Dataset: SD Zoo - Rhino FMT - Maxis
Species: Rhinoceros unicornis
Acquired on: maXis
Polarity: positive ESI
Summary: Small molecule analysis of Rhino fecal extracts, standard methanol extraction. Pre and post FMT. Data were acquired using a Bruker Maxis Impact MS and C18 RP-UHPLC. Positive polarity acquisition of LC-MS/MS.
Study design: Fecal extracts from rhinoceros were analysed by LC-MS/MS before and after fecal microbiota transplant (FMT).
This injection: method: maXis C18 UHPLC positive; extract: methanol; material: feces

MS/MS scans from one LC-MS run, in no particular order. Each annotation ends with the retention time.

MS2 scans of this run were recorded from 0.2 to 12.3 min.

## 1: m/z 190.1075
strong (>30%): 82.0661 [C5H8N+] 84.0815 [C5H10N+] 112.0753 [C6H10NO+] 128.0707 [C6H10NO2+]
medium (5-30%): 72.0814 [C4H10N+] 83.0697 84.0456 96.0818 [C6H10N+] 98.0964 [C6H12N+] 98.9817 100.0753 [C5H10NO+] 110.0714 124.0762 [C7H10NO+] 124.1102 126.0910 [C7H12NO+] 129.0740 130.0858 [C6H12NO2+] 142.0872 [C7H12NO2+] 142.1224 144.1078 147.0543 170.1205
ID: Ion formula C8H16NO4+; adduct and structure open. Elutes at 0.3 min.

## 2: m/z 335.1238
strong (>30%): 148.0415 150.0551 [C8H8NO2+] 166.0506 [C8H8NO3+] 176.0336 [C9H6NO3+] 228.1021 [C14H14NO2+]
medium (5-30%): 97.0660 122.0591 138.0544 [C7H8NO2+] 162.0919 [C10H12NO+] 164.0715 [C9H10NO2+] 167.0509 168.0613 190.1215 200.1076 [C13H14NO+] 202.1201 216.1023 [C13H14NO2+] 218.1158 230.1562 246.1162 248.1663 271.1061 [C12H17NO6+•] 287.1045
ID: Ion formula C16H19N2O6+; adduct and structure open. Elutes at 3.8 min.

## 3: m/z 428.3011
strong (>30%): 118.0861 [C5H12NO2+] 126.0903 144.1024 [C7H14NO2+]
medium (5-30%): 84.0815 [C5H10N+] 98.0963 [C6H12N+] 100.0771 101.0596 [C5H9O2+] 112.0778 119.0855 [C9H11+] 145.1058 146.0811 [C6H12NO3+] 186.1501 192.0984 212.1633 242.1802 272.1850 [C14H26NO4+] 390.2646 408.2372 408.2758 410.2907 [C23H40NO5+] 426.2813 428.2970 [C23H42NO6+ precursor]
ID: Ion formula C23H42NO6+; adduct and structure open. Elutes at 4.3 min.

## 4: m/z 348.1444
strong (>30%): 100.0761 225.0914 [C15H13O2+] 249.0912 [C17H13O2+] 267.1020 [C17H15O3+] 295.0966 [C18H15O4+]
medium (5-30%): 101.0596 [C5H9O2+] 107.0498 [C7H7O+] 147.1172 [C11H15+] 173.0603 [C11H9O2+] 207.0801 [C15H11O+] 221.0953 226.0942 239.1064 [C16H15O2+] 249.0447 250.0941 253.0863 [C16H13O3+] 267.0551 268.1059 277.0866 [C18H13O3+] 296.0998 325.0748 343.0865
ID: Ion formula C18H22NO6+; adduct and structure open. Elutes at 3.8 min.

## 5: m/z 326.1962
strong (>30%): 110.0609 [C6H8NO+] 180.1387 [C11H18NO+] 208.1330 [C12H18NO2+] 262.1795 [C16H24NO2+] 290.1764 [C17H24NO3+]
medium (5-30%): 138.0922 [C8H12NO+] 145.1008 [C11H13+] 163.1119 [C11H15O+] 164.1078 [C10H14NO+] 173.0975 180.1015 [C10H14NO2+] 190.1231 [C12H16NO+] 191.1076 [C12H15O2+] 192.1017 [C11H14NO2+] 209.1366 244.1706 [C16H22NO+] 246.1472 264.1938 272.1641 [C17H22NO2+] 280.1914 [C16H26NO3+] 308.1857 [C17H26NO4+] 326.1990 [C17H28NO5+ precursor]
ID: Ion formula C17H28NO5+; adduct and structure open. Elutes at 3.8 min.

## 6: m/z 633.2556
strong (>30%): 148.0757 [C9H10NO+] 154.0487 [C5H6N4O2+•] 289.1540 [C16H21N2O3+] 301.1198 434.2105 435.2181 460.1895 [C28H28O6+•] 461.1945 [C26H27N3O5+•]
medium (5-30%): 190.0505 [C10H8NO3+] 271.1454 [C16H19N2O2+] 275.1003 [C11H17NO7+•] 285.1212 [C13H19NO6+•] 287.1377 290.1575 299.1353 [C12H19N4O5+] 351.2124 392.1976 [C23H26N3O3+] 417.1814 [C25H25N2O4+] 436.2193 589.2678 [C32H37N4O7+] 615.2436 [C33H35N4O8+] 630.3216
ID: Likely formula C33H36N4O9 ([M+H]+, ion C33H37N4O9+). Class: Tetrapyrroles and derivatives. Elutes at 4.5 min.

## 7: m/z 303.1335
strong (>30%): 229.1338 [C14H17N2O+] 243.1133 [C14H15N2O2+] 257.1287 [C15H17N2O2+] 285.1231 [C16H17N2O3+]
medium (5-30%): 105.0707 [C8H9+] 187.0865 [C11H11N2O+] 199.0944 200.0967 201.1401 212.1065 [C14H14NO+] 213.0667 [C12H9N2O2+] 214.1152 215.0814 [C12H11N2O2+] 215.1197 227.0812 [C13H11N2O2+] 228.0874 229.0952 230.1361 241.0505 241.0866 [C15H13O3+] 242.1064 258.1313
ID: Likely formula C16H18N2O4 ([M+H]+, ion C16H19N2O4+). Elutes at 4.0 min.
Candidates for C16H18N2O4 [M+H]+, with the chance of each: 14% C=CC1=C(C)C(=O)NC1=CC1=C(C)C(CCC(=O)O)C(=O)N1 | 13% C=CC1=C(C)C(=CC2=C(C)C(CCC(=O)O)C(=O)N2)NC1=O | 73% something else

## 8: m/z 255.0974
strong (>30%): 138.0187 [C6H4NO3+] 237.0876 [C11H13N2O4+] 238.0714 [C11H12NO5+]
medium (5-30%): 83.0509 91.0561 101.0613 107.0833 119.0245 129.0691 [C10H9+] 137.0358 139.0226 144.0574 165.0641 176.0715 [C10H10NO2+] 186.0307 192.0510 195.0342 219.0755 220.0606 [C11H10NO4+] 221.0576 239.0721 252.0797
ID: Ion formula C11H15N2O5+; adduct and structure open. Elutes at 2.7 min.

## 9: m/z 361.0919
strong (>30%): 251.0712 [C16H11O3+] 269.0821 [C16H13O4+] 279.0656 [C17H11O4+] 297.0759 [C17H13O5+]
medium (5-30%): 123.0443 [C7H7O2+] 161.0596 [C10H9O2+] 199.0764 [C13H11O2+] 223.0756 [C15H11O2+] 227.0688 235.0742 252.0739 253.0835 263.0724 270.0856 280.0679 281.0807 [C17H13O4+] 295.0608 [C17H11O5+] 298.0788 299.0890 307.0608 [C18H11O5+] 308.0632 325.0691
ID: Likely formula C18H16O8 ([M+H]+, ion C18H17O8+). Elutes at 1.0 min.

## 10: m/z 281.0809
strong (>30%): 144.0575 [C10H8O+•] 191.0846 194.0728 [C14H10O+•] 209.0967 [C15H13O+] 218.0731 [C16H10O+•] 219.0800 [C16H11O+] 235.0756 [C16H11O2+] 237.0900 263.0695
medium (5-30%): 107.0499 [C7H7O+] 165.0699 [C13H9+] 166.0750 181.0657 [C13H9O+] 181.1057 189.0685 190.0790 192.0910 195.0764 207.0801 [C15H11O+] 220.0907 229.0755 236.0809
ID: Likely formula C17H12O4 ([M+H]+, ion C17H13O4+). Class: Naphthalenes. Elutes at 3.6 min.

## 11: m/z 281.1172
strong (>30%): 107.0493 [C7H7O+] 145.0646 [C10H9O+] 161.0598 [C10H9O2+]
medium (5-30%): 105.0705 [C8H9+] 133.0655 [C9H9O+] 144.0565 [C10H8O+•] 159.0797 [C11H11O+] 162.0650 187.0758 [C12H11O2+] 190.0780 191.0847 194.0726 [C14H10O+•] 218.0722 [C16H10O+•] 219.0801 [C16H11O+] 220.0874 221.0950 235.0747 [C16H11O2+] 237.0898 239.1065 [C16H15O2+] 247.0756 [C17H11O2+] 263.1086 281.1188 [C18H17O3+ precursor]
ID: Ion formula C18H17O3+; adduct and structure open. Elutes at 3.6 min.

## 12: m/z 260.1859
strong (>30%): 182.1535 [C11H20NO+] 200.1646 [C11H22NO2+]
medium (5-30%): 100.0757 [C5H10NO+] 100.1120 [C6H14N+] 101.0599 [C5H9O2+] 112.0760 [C6H10NO+] 154.1586 [C10H20N+] 201.1658 222.1837 260.1856 [C13H26NO4+ precursor]
weak (<5%): 95.0853 [C7H11+] 107.0495 [C7H7O+] 107.0851 119.0886 121.1032 123.0458 133.0636 145.0636 161.0917 176.0555 194.1154 240.1993
ID: Ion formula C13H26NO4+; adduct and structure open. Elutes at 3.2 min.

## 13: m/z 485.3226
strong (>30%): 130.0501 [C5H8NO3+] 142.0494 [C6H8NO3+] 187.0724 [C7H11N2O4+] 188.0551 [C7H10NO5+] 205.0812 [C7H13N2O5+] 299.2587 [C18H35O3+]
medium (5-30%): 84.0447 [C4H6NO+] 88.0402 [C3H6NO2+] 93.0702 [C7H9+] 95.0858 [C7H11+] 98.9867 102.0559 [C4H8NO2+] 123.1168 [C9H15+] 141.0646 141.1258 151.0775 155.0094 [C5H3N2O4+] 157.0170 159.0786 281.2461 300.2598 485.3232 [C25H45N2O7+ precursor]
ID: Likely formula C25H44N2O7 ([M+H]+, ion C25H45N2O7+). Class: Carboxylic acids and derivatives. Elutes at 6.1 min.

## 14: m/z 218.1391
strong (>30%): 112.1126 [C7H14N+] 140.1072 [C8H14NO+] 158.1176 [C8H16NO2+]
medium (5-30%): 72.0799 [C4H10N+] 82.0666 83.0480 84.0818 [C5H10N+] 95.0607 100.0768 [C5H10NO+] 101.0604 [C5H9O2+] 109.0688 126.0541 128.0684 130.0661 [C9H8N+] 131.0013 141.1109 159.1198 170.1190 174.1042 189.0061 218.1418
weak (<5%): 154.1178
ID: Ion formula C10H20NO4+; adduct and structure open. Elutes at 0.5 min.

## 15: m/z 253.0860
strong (>30%): 160.0520 [C10H8O2+•] 183.0809 [C13H11O+] 189.0710 [C15H9+] 207.0812 [C15H11O+] 212.0826 [C14H12O2+•] 235.0740
medium (5-30%): 107.0491 [C7H7O+] 131.0480 165.0690 167.0852 [C13H11+] 178.0770 [C14H10+•] 179.0866 [C14H11+] 181.0650 [C13H9O+] 190.0736 193.0668 195.0822 208.0856 211.0751 [C14H11O2+] 217.0643 [C16H9O+] 218.0676 234.0687 253.0884 [C16H13O3+ precursor]
ID: Ion formula C16H13O3+; adduct and structure open. Elutes at 4.7 min.

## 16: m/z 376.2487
strong (>30%): 272.2014 [C18H26NO+] 376.2480 [C22H34NO4+ precursor]
medium (5-30%): 95.0856 [C7H11+] 273.2058 290.2109 [C18H28NO2+] 291.2167
weak (<5%): 79.0551 [C6H7+] 87.0454 103.0577 121.1017 [C9H13+] 123.1166 [C9H15+] 129.0706 [C10H9+] 131.0853 [C10H11+] 133.1005 [C10H13+] 139.1123 [C9H15O+] 147.1147 160.1150 204.1010 239.1118 274.1842 275.1246 292.2259
ID: Ion formula C22H34NO4+; adduct and structure open. Elutes at 4.4 min.
Candidates, with the chance of each: 8% 4'-oxomacrophorin A, C=C1CCC2C(C)(C)CCCC2(C)C1CC12OC1C(=O)C(CO)=CC2=O as [M+NH4]+ | 3% CC12CCC(=O)NC1CC(C(=O)O)C1C2CCC2(C)C(OC3CC3)CCC12 as [M+H]+ | 89% something else

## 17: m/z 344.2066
strong (>30%): 100.0758 [C5H10NO+] 111.0447 [C6H7O2+] 135.1178 [C10H15+] 153.1277 [C10H17O+] 163.1119 [C11H15O+] 181.1231 [C11H17O2+] 191.1061 208.1340 [C12H18NO2+]
medium (5-30%): 83.0502 [C5H7O+] 101.0606 [C5H9O2+] 107.0861 [C8H11+] 111.0813 [C7H11O+] 121.1008 [C9H13+] 145.1014 [C11H13+] 164.1133 173.0967 [C12H13O+] 209.1170 [C12H17O3+] 227.1291 267.1010 290.1744 308.1862 [C17H26NO4+] 326.1944
ID: Ion formula C17H30NO6+; adduct and structure open. Elutes at 3.8 min.

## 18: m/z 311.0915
strong (>30%): 247.0752 [C17H11O2+]
medium (5-30%): 107.0485 [C7H7O+] 121.0286 [C7H5O2+] 123.0438 [C7H7O2+] 145.0651 [C10H9O+] 219.0811 [C16H11O+] 237.0919 [C16H13O2+] 248.0788 254.1747 265.0859 [C17H13O3+] 293.0815 [C18H13O4+]
weak (<5%): 138.0899 147.0435 165.0712 191.0846 218.0722 221.0956 231.0776 235.0768 249.0863 275.0714 309.1690
ID: Ion formula C18H15O5+; adduct and structure open. Elutes at 3.5 min.

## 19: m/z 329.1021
strong (>30%): 237.0913 [C16H13O2+] 247.0755 [C17H11O2+]
medium (5-30%): 107.0495 [C7H7O+] 145.0644 [C10H9O+] 191.0859 [C15H11+] 209.0968 [C15H13O+] 211.0754 [C14H11O2+] 219.0810 [C16H11O+] 221.0955 [C16H13O+] 238.0956 248.0796 249.0889 263.0707 [C17H11O3+] 265.0863 [C17H13O3+] 267.1005 293.0811 [C18H13O4+]
weak (<5%): 144.0567 147.0441 [C9H7O2+] 220.0857 253.0861 [C16H13O3+] 266.0892 275.0699 [C18H11O3+]
ID: Likely formula C18H16O6 ([M+H]+, ion C18H17O6+). Elutes at 3.5 min.

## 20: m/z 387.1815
strong (>30%): 105.0703 [C8H9+]
medium (5-30%): 93.0703 [C7H9+] 103.0537 [C8H7+] 106.0732 121.0656 [C8H9O+] 121.1036 229.1065 [C11H17O5+] 230.1130 231.1222 [C11H19O5+]
weak (<5%): 105.0319 119.0528 147.1184 183.0410 205.1234
ID: Likely formula C22H26O6 ([M+H]+, ion C22H27O6+). Elutes at 5.3 min.
Candidates for C22H26O6 [M+H]+, with the chance of each: 51% Cc1ccc(C2OC3COC(c4ccc(C)cc4)OC3C(C(O)CO)O2)cc1 | 5% Cc1ccc(C2OCC(C3OC(c4ccc(C)cc4)OC3C(O)CO)O2)cc1 | 4% Cc1ccc(C2OCC(C(O)C(O)C3COC(c4ccc(C)cc4)O3)O2)cc1 | 40% something else

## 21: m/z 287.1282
strong (>30%): 175.0760 [C11H11O2+]
medium (5-30%): 107.0489 [C7H7O+] 121.0642 [C8H9O+] 133.0656 [C9H9O+] 147.0796 162.0675 176.0783 179.0853 [C14H11+] 208.0878 209.0970 [C15H13O+] 225.0913 [C15H13O2+] 227.1057 251.1073 [C17H15O2+] 269.1182 [C17H17O3+]
weak (<5%): 105.0695 [C8H9+] 119.0846 147.1157 163.0747 167.0860 [C13H11+] 210.0678 212.0853 252.1147
ID: Ion formula C17H19O4+; adduct and structure open. Another ion of the same compound would help confirm this. Elutes at 4.4 min.

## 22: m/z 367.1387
strong (>30%): 211.0757 229.0856 [C14H13O3+] 249.0929 253.0850 267.1001 271.0961 [C16H15O4+] 295.0965 [C18H15O4+] 313.1073 [C18H17O5+]
medium (5-30%): 215.0717 225.0922 [C15H13O2+] 227.0702 231.0778 241.0873 250.0976 254.0875 257.0815 [C15H13O4+] 277.0877 285.1115 [C17H17O4+] 289.1079 [C16H17O5+] 296.0997 303.1231 [C17H19O5+] 331.1176 [C18H19O6+]
ID: Likely formula C18H22O8 ([M+H]+, ion C18H23O8+). Elutes at 2.4 min.
Candidates for C18H22O8 [M+H]+, with the chance of each: 6% 3-[2,3,4-tris(2-carboxyethyl)phenyl]propanoic acid, O=C(O)CCc1ccc(CCC(=O)O)c(CCC(=O)O)c1CCC(=O)O | 4% OCc1c(-c2c(CO)c(CO)c(CO)c(CO)c2CO)ccc(O)c1O | 90% something else
